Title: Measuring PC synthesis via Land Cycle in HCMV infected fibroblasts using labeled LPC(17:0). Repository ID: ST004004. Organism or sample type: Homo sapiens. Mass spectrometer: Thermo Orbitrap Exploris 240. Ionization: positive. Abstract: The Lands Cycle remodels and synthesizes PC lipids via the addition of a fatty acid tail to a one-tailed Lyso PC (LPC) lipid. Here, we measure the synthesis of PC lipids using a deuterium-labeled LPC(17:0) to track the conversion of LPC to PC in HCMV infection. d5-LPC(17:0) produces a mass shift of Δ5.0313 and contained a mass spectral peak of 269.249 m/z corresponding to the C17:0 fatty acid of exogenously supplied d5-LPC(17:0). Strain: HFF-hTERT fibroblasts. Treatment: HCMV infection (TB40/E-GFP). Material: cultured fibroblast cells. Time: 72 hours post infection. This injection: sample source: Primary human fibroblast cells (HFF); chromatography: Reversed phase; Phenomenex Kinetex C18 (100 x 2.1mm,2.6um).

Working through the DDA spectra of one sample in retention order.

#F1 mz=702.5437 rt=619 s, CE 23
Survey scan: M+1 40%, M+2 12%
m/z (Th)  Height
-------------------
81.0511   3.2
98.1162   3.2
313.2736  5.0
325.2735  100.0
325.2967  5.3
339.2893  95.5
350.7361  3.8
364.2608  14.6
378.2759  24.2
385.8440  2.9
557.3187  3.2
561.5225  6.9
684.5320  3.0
Likely formula C39H76NO7P ([M+H]+, ion C39H77NO7P+).
Peaks:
- 561.5225 C37H69O3+ (C2H8NO4P lost)
- 378.2759 C19H41NO4P+
- 364.2608 C18H39NO4P+
- 339.2893 C21H39O3+
- 325.2735 C20H37O3+
- 313.2736 C19H37O3+

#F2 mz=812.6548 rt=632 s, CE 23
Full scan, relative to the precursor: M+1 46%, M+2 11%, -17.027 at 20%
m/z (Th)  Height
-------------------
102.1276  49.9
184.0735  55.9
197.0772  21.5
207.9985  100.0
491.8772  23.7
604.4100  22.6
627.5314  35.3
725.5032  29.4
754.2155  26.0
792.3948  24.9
Formula only (level 4): ion C47H91NO7P+; adduct uncertain.
Peaks:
- 184.0735 C5H15NO4P+
- 102.1276 C6H16N+

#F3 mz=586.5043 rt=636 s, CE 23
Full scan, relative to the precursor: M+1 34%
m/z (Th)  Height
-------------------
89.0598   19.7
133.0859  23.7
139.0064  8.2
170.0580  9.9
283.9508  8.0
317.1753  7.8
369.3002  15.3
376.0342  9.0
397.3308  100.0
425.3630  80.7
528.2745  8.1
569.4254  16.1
Best ion formula, uncertain: C34H68NO6+.
Peaks:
- 425.3630 C26H49O4+ (C8H19NO2 lost)
- 397.3308 C24H45O4+ (C10H23NO2 lost)
- 369.3002 C22H41O4+

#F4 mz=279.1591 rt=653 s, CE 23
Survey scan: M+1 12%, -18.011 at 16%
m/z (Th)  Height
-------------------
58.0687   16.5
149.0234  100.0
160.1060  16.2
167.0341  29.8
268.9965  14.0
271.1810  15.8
Likely formula C16H22O4 ([M+H]+, ion C16H23O4+).
Possible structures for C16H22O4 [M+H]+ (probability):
- Octyl hydrogen phthalate, CCCCCCCCOC(=O)c1ccccc1C(=O)O, p=0.20
- Diisobutyl phthalate, CC(C)COC(=O)c1ccccc1C(=O)OCC(C)C, p=0.05
- Dibutyl phthalate, CCCCOC(=O)c1ccccc1C(=O)OCCCC, p=0.05
- something else, p=0.70
Peaks:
- 167.0341 C8H7O4+ (C8H16 lost)
- 149.0234 C8H5O3+ (C8H18O lost)

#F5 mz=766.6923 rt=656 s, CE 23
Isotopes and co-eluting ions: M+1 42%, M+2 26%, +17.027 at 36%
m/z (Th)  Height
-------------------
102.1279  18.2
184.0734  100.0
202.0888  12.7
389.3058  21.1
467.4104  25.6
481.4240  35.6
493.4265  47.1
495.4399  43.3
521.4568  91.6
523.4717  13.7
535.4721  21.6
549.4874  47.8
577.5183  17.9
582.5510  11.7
Level 4: C47H92NO6+.
Peaks:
- 577.5183 C37H69O4+ (C10H23NO2 lost)
- 549.4874 C35H65O4+
- 535.4721 C34H63O4+
- 523.4717 C33H63O4+
- 521.4568 C33H61O4+
- 495.4399 C31H59O4+
- 493.4265 C31H57O4+
- 481.4240 C30H57O4+
- 467.4104 C29H55O4+
- 389.3058 C25H41O3+
- 184.0734 C9H12O4+•
- 102.1279 C6H16N+

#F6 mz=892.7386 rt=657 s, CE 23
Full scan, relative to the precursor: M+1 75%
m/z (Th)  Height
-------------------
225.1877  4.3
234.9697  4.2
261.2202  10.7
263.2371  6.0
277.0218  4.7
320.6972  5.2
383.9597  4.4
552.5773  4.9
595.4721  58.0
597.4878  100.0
[M+NH4]+ of TG 54:8, C57H94O6 (rule-based lipid annotation). Sum composition; the individual chains are not resolved.
Peaks:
- 597.4878 C39H65O4+
- 595.4721 C39H63O4+
- 263.2371 C18H31O+
- 261.2202 C18H29O+

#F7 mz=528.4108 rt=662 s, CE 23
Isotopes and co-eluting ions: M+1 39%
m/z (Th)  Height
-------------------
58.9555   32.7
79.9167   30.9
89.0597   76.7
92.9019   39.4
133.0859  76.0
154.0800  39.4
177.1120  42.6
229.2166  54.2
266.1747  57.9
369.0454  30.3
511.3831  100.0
Ion formula C26H58NO9+; adduct and structure open.
Peaks:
- 511.3831 C26H55O9+ (NH3 lost)
- 266.1747 C15H24NO3+
- 229.2166 C14H29O2+
- 177.1120 C8H17O4+
- 133.0859 C6H13O3+
- 89.0597 C4H9O2+

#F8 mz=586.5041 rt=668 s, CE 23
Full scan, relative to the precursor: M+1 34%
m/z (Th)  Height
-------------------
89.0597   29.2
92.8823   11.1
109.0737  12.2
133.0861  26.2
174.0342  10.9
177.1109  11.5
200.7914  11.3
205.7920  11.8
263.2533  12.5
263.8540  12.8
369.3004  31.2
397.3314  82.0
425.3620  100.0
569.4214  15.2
Best ion formula, uncertain: C34H68NO6+.
Peaks:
- 425.3620 C26H49O4+ (C8H19NO2 lost)
- 397.3314 C24H45O4+ (C10H23NO2 lost)
- 369.3004 C22H41O4+

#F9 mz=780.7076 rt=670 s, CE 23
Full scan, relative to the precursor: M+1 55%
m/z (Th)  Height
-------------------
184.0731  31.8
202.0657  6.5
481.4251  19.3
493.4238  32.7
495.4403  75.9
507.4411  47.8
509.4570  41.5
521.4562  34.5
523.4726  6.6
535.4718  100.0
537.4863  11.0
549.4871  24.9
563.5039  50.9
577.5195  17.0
Lipid: TG 45:1 (C48H90O6, [M+NH4]+). Only the total of carbons and double bonds is known.
Peaks:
- 577.5195 C37H69O4+
- 563.5039 C36H67O4+
- 549.4871 C35H65O4+
- 537.4863 C34H65O4+
- 535.4718 C34H63O4+
- 523.4726 C33H63O4+
- 521.4562 C33H61O4+
- 509.4570 C32H61O4+
- 507.4411 C32H59O4+
- 495.4403 C31H59O4+
- 493.4238 C31H57O4+
- 481.4251 C30H57O4+

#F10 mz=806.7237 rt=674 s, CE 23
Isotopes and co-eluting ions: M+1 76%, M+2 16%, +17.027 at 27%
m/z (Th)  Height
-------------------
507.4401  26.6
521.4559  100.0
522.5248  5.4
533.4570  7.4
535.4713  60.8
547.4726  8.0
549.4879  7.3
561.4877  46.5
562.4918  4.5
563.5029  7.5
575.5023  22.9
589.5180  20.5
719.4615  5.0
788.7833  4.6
Level 3: TG 47:2 | C50H92O6 | [M+NH4]+.
Peaks:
- 589.5180 C38H69O4+
- 575.5023 C37H67O4+
- 563.5029 C36H67O4+
- 561.4877 C36H65O4+
- 549.4879 C35H65O4+
- 547.4726 C35H63O4+
- 535.4713 C34H63O4+
- 533.4570 C34H61O4+
- 522.5248 C34H68NO2+
- 521.4559 C33H61O4+
- 507.4401 C32H59O4+

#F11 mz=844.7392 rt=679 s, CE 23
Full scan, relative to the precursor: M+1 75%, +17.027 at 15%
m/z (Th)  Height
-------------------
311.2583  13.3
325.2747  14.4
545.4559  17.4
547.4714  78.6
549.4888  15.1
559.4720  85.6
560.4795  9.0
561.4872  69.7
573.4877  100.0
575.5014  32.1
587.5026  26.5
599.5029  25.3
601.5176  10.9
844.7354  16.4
Lipid: TG 50:4 (C53H94O6, [M+NH4]+). Only the total of carbons and double bonds is known.
Peaks:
- 844.7354 precursor
- 601.5176 C39H69O4+
- 599.5029 C39H67O4+
- 587.5026 C38H67O4+
- 573.4877 C37H65O4+
- 561.4872 C36H65O4+
- 559.4720 C36H63O4+
- 549.4888 C35H65O4+
- 547.4714 C35H63O4+
- 545.4559 C35H61O4+
- 311.2583 C19H35O3+

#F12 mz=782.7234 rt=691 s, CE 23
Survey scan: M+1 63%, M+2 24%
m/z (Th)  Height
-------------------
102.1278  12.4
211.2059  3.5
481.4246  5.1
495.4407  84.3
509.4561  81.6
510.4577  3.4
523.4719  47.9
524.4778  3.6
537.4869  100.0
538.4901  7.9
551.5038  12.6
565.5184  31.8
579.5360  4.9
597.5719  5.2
Ion formula C48H96NO6+; adduct and structure open. Class: Glycerolipids.
Peaks:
- 579.5360 C37H71O4+
- 565.5184 C36H69O4+
- 551.5038 C35H67O4+
- 537.4869 C34H65O4+
- 523.4719 C33H63O4+
- 509.4561 C32H61O4+
- 495.4407 C31H59O4+
- 481.4246 C30H57O4+

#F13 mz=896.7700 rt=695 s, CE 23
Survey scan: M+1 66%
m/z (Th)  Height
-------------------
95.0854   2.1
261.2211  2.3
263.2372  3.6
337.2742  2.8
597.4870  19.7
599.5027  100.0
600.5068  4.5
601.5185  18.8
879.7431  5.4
Lipid: TG 54:6 (C57H98O6, [M+NH4]+).
Peaks:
- 879.7431 C57H99O6+ (NH3 lost)
- 601.5185 C39H69O4+
- 599.5027 C39H67O4+
- 597.4870 C39H65O4+

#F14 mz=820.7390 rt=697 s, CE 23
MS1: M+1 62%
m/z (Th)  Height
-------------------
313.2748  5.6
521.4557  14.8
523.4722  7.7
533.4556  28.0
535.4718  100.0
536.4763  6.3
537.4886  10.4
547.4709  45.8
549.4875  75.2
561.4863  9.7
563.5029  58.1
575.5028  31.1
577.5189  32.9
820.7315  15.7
Level 3: TG 48:2 | C51H94O6 | [M+NH4]+.
Peaks:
- 820.7315 precursor
- 577.5189 C37H69O4+
- 575.5028 C37H67O4+
- 563.5029 C36H67O4+
- 561.4863 C36H65O4+
- 549.4875 C35H65O4+
- 547.4709 C35H63O4+
- 537.4886 C34H65O4+
- 535.4718 C34H63O4+
- 533.4556 C34H61O4+
- 523.4722 C33H63O4+
- 521.4557 C33H61O4+

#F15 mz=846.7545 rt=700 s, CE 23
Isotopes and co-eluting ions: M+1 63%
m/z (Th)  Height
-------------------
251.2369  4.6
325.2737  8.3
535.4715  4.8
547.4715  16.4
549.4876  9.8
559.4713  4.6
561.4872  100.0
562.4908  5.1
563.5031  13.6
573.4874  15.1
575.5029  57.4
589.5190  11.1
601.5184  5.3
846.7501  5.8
[M+NH4]+ of TG 50:3, C53H96O6 (rule-based lipid annotation). Only the total of carbons and double bonds is known.
Peaks:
- 846.7501 precursor
- 601.5184 C39H69O4+
- 589.5190 C38H69O4+
- 575.5029 C37H67O4+
- 573.4874 C37H65O4+
- 563.5031 C36H67O4+
- 561.4872 C36H65O4+
- 559.4713 C36H63O4+
- 549.4876 C35H65O4+
- 547.4715 C35H63O4+
- 535.4715 C34H63O4+
- 325.2737 C20H37O3+
- 251.2369 C17H31O+

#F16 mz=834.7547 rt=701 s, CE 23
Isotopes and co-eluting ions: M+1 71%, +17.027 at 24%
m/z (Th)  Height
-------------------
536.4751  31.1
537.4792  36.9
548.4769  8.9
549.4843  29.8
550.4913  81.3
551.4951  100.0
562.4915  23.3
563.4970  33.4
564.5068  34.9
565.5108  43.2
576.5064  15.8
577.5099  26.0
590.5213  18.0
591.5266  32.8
[M+NH4]+ of TG 49:2, C52H96O6 (rule-based lipid annotation).

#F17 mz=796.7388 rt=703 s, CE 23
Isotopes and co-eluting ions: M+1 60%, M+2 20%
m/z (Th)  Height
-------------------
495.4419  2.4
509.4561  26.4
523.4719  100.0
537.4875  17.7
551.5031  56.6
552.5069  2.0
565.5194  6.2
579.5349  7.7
triacylglycerol; TG 46:0; C49H94O6; [M+NH4]+. Only the total of carbons and double bonds is known.
Peaks:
- 579.5349 C37H71O4+
- 565.5194 C36H69O4+
- 551.5031 C35H67O4+
- 537.4875 C34H65O4+
- 523.4719 C33H63O4+
- 509.4561 C32H61O4+

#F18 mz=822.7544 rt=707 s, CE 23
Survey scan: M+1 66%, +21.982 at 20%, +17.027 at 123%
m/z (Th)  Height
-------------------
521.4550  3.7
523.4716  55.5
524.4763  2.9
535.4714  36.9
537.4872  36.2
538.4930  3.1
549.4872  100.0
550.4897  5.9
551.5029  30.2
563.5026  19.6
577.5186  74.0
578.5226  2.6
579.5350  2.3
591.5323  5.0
Lipid: TG 48:1 (C51H96O6, [M+NH4]+). Sum composition; the individual chains are not resolved.
Peaks:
- 577.5186 C37H69O4+
- 563.5026 C36H67O4+
- 551.5029 C35H67O4+
- 549.4872 C35H65O4+
- 537.4872 C34H65O4+
- 535.4714 C34H63O4+
- 523.4716 C33H63O4+

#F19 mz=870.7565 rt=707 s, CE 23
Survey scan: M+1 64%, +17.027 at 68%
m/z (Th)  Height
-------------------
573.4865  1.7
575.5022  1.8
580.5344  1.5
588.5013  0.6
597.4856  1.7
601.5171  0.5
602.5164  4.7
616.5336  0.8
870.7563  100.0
[M+NH4]+ of TG 52:5, C55H96O6 (rule-based lipid annotation).
Peaks:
- 870.7563 precursor
- 601.5171 C39H69O4+
- 575.5022 C37H67O4+
- 573.4865 C37H65O4+

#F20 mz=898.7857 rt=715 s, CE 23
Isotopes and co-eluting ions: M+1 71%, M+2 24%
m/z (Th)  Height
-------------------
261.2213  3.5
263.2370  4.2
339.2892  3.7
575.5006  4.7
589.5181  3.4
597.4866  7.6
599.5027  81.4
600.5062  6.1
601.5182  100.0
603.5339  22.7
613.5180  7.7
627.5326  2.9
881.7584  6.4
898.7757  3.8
[M+NH4]+ of TG 54:5, C57H100O6 (rule-based lipid annotation).
Peaks:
- 898.7757 precursor
- 881.7584 C57H101O6+ (NH3 lost)
- 613.5180 C40H69O4+
- 603.5339 C39H71O4+
- 601.5182 C39H69O4+
- 599.5027 C39H67O4+
- 597.4866 C39H65O4+
- 263.2370 C18H31O+

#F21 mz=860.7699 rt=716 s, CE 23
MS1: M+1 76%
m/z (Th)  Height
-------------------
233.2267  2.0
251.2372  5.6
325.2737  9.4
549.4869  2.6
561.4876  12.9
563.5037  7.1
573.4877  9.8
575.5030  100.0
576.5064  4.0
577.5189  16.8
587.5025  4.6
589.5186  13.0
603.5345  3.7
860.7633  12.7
triacylglycerol; TG 51:3; C54H98O6; [M+NH4]+. Only the total of carbons and double bonds is known.
Peaks:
- 860.7633 precursor
- 589.5186 C38H69O4+
- 587.5025 C38H67O4+
- 577.5189 C37H69O4+
- 575.5030 C37H67O4+
- 573.4877 C37H65O4+
- 563.5037 C36H67O4+
- 561.4876 C36H65O4+
- 325.2737 C20H37O3+
- 251.2372 C17H31O+

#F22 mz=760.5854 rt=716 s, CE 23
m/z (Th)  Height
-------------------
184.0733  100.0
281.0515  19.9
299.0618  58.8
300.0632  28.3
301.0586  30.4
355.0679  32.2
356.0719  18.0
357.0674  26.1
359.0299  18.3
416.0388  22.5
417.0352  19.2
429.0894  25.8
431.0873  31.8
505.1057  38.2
phosphatidylcholine; PC 34:1; C42H82NO8P; [M+H]+.
Peaks:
- 184.0733 C5H15NO4P+

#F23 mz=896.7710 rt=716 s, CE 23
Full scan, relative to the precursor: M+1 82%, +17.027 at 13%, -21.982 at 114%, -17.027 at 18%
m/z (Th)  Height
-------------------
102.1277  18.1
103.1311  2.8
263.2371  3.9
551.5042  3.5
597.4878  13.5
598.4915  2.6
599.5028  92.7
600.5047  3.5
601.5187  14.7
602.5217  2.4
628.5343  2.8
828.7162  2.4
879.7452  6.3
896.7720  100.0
Likely formula C57H98O6 ([M+NH4]+, ion C57H102NO6+).
Peaks:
- 896.7720 precursor
- 879.7452 C57H99O6+ (NH3 lost)
- 601.5187 C39H69O4+
- 599.5028 C39H67O4+
- 597.4878 C39H65O4+
- 263.2371 C18H31O+

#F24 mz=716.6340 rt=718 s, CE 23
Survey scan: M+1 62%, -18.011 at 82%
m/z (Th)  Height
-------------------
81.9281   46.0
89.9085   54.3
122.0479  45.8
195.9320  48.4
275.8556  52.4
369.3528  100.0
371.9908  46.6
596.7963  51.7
[M+NH4]+ of CE 22:5, C49H78O2 (rule-based lipid annotation).

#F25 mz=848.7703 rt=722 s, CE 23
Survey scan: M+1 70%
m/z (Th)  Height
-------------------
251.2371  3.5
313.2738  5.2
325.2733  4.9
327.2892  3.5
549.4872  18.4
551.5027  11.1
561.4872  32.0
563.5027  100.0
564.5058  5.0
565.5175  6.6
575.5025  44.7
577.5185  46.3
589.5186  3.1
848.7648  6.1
Level 3: TG 50:2 | C53H98O6 | [M+NH4]+. Only the total of carbons and double bonds is known.
Peaks:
- 848.7648 precursor
- 577.5185 C37H69O4+
- 575.5025 C37H67O4+
- 565.5175 C36H69O4+
- 563.5027 C36H67O4+
- 561.4872 C36H65O4+
- 551.5027 C35H67O4+
- 549.4872 C35H65O4+
- 325.2733 C20H37O3+
- 313.2738 C19H37O3+

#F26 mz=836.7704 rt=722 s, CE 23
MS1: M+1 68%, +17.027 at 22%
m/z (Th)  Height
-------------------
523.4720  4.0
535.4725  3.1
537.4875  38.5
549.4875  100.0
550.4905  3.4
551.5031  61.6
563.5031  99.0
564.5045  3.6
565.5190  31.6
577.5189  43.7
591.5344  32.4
Level 3: TG 49:1 | C52H98O6 | [M+NH4]+.
Peaks:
- 591.5344 C38H71O4+
- 577.5189 C37H69O4+
- 565.5190 C36H69O4+
- 563.5031 C36H67O4+
- 551.5031 C35H67O4+
- 549.4875 C35H65O4+
- 537.4875 C34H65O4+
- 523.4720 C33H63O4+

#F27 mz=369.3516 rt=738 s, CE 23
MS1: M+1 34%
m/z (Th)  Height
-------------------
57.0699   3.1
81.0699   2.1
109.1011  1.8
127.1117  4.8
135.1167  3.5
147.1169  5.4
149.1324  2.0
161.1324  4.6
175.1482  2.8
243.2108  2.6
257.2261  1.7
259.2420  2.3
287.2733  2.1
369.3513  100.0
Ion formula C27H45+; adduct and structure open. Possibly formed in the source.
Peaks:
- 369.3513 precursor
- 287.2733 C21H35+ (C6H10 lost)
- 259.2420 C19H31+ (C8H14 lost)
- 257.2261 C19H29+ (C8H16 lost)
- 243.2108 C18H27+ (C9H18 lost)
- 175.1482 C13H19+ (C14H26 lost)
- 161.1324 C12H17+
- 149.1324 C11H17+
- 147.1169 C11H15+
- 135.1167 C10H15+
- 109.1011 C8H13+
- 81.0699 C6H9+
- 57.0699 C4H9+

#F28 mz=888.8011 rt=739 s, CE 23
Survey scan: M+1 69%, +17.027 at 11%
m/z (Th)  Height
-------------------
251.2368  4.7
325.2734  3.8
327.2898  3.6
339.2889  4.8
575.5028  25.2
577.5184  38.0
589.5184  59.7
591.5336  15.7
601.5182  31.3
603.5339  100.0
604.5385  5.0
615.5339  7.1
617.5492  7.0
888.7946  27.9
Level 3: TG 53:3 | C56H102O6 | [M+NH4]+.
Peaks:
- 888.7946 precursor
- 617.5492 C40H73O4+
- 615.5339 C40H71O4+
- 603.5339 C39H71O4+
- 601.5182 C39H69O4+
- 591.5336 C38H71O4+
- 589.5184 C38H69O4+
- 577.5184 C37H69O4+
- 575.5028 C37H67O4+
- 339.2889 C21H39O3+
- 251.2368 C17H31O+

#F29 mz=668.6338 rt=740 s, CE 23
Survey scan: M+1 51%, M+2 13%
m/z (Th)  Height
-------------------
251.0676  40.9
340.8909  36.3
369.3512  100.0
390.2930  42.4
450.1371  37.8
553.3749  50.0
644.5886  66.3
cholesteryl ester; CE 18:1; C45H78O2; [M+NH4]+.
Peaks:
- 369.3512 C27H45+

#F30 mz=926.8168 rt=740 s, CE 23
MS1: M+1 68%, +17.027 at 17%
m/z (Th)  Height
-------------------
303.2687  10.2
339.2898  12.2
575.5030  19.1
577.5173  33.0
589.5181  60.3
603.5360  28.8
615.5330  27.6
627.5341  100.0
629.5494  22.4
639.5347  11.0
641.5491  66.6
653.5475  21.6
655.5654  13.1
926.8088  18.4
triacylglycerol; TG 56:5; C59H104O6; [M+NH4]+.
Peaks:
- 926.8088 precursor
- 655.5654 C43H75O4+
- 641.5491 C42H73O4+
- 639.5347 C42H71O4+
- 629.5494 C41H73O4+
- 627.5341 C41H71O4+
- 615.5330 C40H71O4+
- 603.5360 C39H71O4+
- 589.5181 C38H69O4+
- 577.5173 C37H69O4+
- 575.5030 C37H67O4+
- 339.2898 C21H39O3+
- 303.2687 C21H35O+

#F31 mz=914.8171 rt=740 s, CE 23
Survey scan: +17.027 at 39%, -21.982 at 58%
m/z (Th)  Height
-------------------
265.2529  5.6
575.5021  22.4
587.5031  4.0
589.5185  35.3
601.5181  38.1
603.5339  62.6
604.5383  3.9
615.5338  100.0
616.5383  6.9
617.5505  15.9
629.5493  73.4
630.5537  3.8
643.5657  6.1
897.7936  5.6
Lipid: TG 55:4 (C58H104O6, [M+NH4]+).
Peaks:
- 643.5657 C42H75O4+
- 629.5493 C41H73O4+
- 617.5505 C40H73O4+
- 615.5338 C40H71O4+
- 603.5339 C39H71O4+
- 601.5181 C39H69O4+
- 589.5185 C38H69O4+
- 575.5021 C37H67O4+
- 265.2529 C18H33O+

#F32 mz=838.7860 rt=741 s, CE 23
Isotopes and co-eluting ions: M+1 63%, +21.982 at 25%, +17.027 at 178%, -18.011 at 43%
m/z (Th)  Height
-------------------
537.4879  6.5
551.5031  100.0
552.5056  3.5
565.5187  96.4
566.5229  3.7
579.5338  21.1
Level 3: TG 49:0 | C52H100O6 | [M+NH4]+.
Peaks:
- 579.5338 C37H71O4+
- 565.5187 C36H69O4+
- 551.5031 C35H67O4+
- 537.4879 C34H65O4+

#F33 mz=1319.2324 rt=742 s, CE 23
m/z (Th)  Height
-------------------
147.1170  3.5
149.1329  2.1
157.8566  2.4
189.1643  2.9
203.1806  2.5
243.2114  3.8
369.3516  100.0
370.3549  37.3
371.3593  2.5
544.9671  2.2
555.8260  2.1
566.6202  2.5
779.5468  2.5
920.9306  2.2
[2M+NH4]+ of CE 18:1, C45H78O2. This ion alone may not settle the call.
Peaks:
- 369.3516 C27H45+
